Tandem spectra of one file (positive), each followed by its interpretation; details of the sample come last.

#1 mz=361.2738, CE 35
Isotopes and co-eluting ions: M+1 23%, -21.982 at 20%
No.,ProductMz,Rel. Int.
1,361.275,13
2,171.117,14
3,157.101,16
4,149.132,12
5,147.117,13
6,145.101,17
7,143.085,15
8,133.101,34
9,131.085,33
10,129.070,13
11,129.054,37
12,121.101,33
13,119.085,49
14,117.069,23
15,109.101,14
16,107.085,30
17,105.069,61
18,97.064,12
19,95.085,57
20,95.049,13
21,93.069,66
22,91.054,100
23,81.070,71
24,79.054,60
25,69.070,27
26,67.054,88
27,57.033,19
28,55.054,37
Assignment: Ion formula C23H37O3+; adduct and structure open. Confidence 1.00. Eluted at 368 s.

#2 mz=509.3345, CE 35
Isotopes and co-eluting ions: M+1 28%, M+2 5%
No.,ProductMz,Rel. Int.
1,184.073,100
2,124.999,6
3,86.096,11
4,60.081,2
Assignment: Ion formula C24H50N2O7P+; adduct and structure open. Confidence 0.95. Eluted at 372 s.
Structure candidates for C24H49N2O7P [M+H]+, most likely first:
  CCCCCCCCCCCCCCCC(=O)NC(COP(=O)([O-])OCC[N+](C)(C)C)C(=O)O, p=0.14
  none of these, p=0.86

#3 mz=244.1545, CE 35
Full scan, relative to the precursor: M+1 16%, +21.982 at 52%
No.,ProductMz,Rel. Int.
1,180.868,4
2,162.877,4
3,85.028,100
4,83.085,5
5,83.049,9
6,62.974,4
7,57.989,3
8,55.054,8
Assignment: Ion formula C12H22NO4+; adduct and structure open. Confidence 1.00. Eluted at 372 s.

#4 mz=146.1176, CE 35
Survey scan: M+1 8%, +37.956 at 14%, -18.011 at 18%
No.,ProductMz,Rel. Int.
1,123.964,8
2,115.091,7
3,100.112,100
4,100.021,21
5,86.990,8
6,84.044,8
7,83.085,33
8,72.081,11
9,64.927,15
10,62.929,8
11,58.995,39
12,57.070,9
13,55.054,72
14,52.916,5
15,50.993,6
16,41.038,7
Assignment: Peaks explained: 100.112 C6H14N+, 83.085 C6H11+, 55.054 C4H7+. Ion formula C7H16NO2+; adduct and structure open. Confidence 1.00. Eluted at 373 s.

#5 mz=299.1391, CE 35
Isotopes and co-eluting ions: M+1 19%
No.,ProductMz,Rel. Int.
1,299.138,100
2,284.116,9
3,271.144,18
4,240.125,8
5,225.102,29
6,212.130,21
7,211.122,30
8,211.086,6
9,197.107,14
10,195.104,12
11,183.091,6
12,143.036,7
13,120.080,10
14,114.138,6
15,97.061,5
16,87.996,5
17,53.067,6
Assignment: Ion formula C17H19N2O3+; adduct and structure open. Confidence 0.96. Eluted at 375 s.
Structure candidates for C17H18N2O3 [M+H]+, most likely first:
  CC1(C)CC(=O)C2=C(C1)N(CC(=O)O)c1ccccc1N=C2, p=0.11
  none of these, p=0.89

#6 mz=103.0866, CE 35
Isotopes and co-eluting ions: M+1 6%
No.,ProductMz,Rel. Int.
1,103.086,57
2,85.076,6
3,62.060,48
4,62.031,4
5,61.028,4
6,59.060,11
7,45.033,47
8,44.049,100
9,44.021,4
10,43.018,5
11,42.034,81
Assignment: Fragment formulas: 44.049 C2H6N+, 42.034 C2H4N+. Ion formula C4H11N2O+; adduct and structure open. Confidence 1.00. Eluted at 378 s.

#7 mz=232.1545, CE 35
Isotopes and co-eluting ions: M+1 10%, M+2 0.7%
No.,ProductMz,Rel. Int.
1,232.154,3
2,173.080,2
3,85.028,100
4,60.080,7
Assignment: Peaks explained: 85.028 C4H5O2+, 60.080 C3H10N+. Ion formula C11H22NO4+; adduct and structure open. Confidence 1.00. Eluted at 378 s.

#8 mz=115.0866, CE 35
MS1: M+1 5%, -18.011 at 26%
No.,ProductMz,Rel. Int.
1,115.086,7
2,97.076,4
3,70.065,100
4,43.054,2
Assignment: Ion formula C5H11N2O+; adduct and structure open. Confidence 1.00. Eluted at 379 s.
Structure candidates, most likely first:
  3-aminopiperidin-2-one, NC1CCCNC1=O as [M+H]+, p=0.15
  Ornithine, NCCCC(N)C(=O)O as [M+H-H2O]+, p=0.15
  prolinamide, NC(=O)C1CCCN1 as [M+H]+, p=0.04
  none of these, p=0.66

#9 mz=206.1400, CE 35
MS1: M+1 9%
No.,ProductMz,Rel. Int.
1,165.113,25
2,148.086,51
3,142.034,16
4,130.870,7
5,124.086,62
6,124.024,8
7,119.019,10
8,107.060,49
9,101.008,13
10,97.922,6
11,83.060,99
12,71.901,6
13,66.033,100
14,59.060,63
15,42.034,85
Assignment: Fragments: 83.060 C4H7N2+, 66.033 C4H4N+, 42.034 C2H4N+. Ion formula C10H16N5+; adduct and structure open. Confidence 0.94. Eluted at 382 s.

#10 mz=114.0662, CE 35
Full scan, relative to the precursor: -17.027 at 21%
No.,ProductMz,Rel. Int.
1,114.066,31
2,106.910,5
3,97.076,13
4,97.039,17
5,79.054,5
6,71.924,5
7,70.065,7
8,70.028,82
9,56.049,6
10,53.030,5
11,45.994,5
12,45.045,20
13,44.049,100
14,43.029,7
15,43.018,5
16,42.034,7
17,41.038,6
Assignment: Fragments: 97.039 C4H5N2O+, 70.028 C3H4NO+, 44.049 C2H6N+, 42.034 C2H4N+. Ion C4H8N3O+, likely [M+H]+ of C4H7N3O; structure open. Confidence 0.97. Eluted at 382 s.

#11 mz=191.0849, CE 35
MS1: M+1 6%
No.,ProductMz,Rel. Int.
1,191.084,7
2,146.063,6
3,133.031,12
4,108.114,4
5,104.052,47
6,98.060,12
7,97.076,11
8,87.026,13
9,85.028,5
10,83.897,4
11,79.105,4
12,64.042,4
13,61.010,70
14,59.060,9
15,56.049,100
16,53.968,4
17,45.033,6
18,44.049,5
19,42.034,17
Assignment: Fragment formulas: 104.052 C4H10NS+, 61.010 C2H5S+, 56.049 C3H6N+. Ion C7H15N2O2S+, likely [M+H]+ of C7H14N2O2S; structure open. Confidence 0.99. Eluted at 383 s.
Structure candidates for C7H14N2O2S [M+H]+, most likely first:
  2-(1-aminoethylideneamino)-4-methylsulfanylbutanoic acid, CSCCC(N=C(C)N)C(=O)O, p=0.38
  none of these, p=0.62

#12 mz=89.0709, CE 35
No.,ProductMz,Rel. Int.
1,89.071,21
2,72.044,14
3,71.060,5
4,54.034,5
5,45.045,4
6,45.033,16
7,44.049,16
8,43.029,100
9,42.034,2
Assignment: Ion C3H9N2O+, likely [M+H]+ of C3H8N2O; structure open. Confidence 0.97. Eluted at 384 s.
Structure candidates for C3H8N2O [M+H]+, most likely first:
  2-hydroxypropanimidamide, CC(O)C(=N)N, p=0.22
  alaninamide, CC(N)C(N)=O, p=0.04
  none of these, p=0.74

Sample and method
Source: Homo sapiens
Mass spectrometer: Thermo Orbitrap Fusion Lumos Tribrid
Clinical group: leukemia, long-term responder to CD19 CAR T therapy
Method: HILIC positive
Time: day 28 after CAR T infusion
Treatment: CD19 CAR T cell therapy
Material: bone marrow serum
This injection: outcome: Long-term responders
Project: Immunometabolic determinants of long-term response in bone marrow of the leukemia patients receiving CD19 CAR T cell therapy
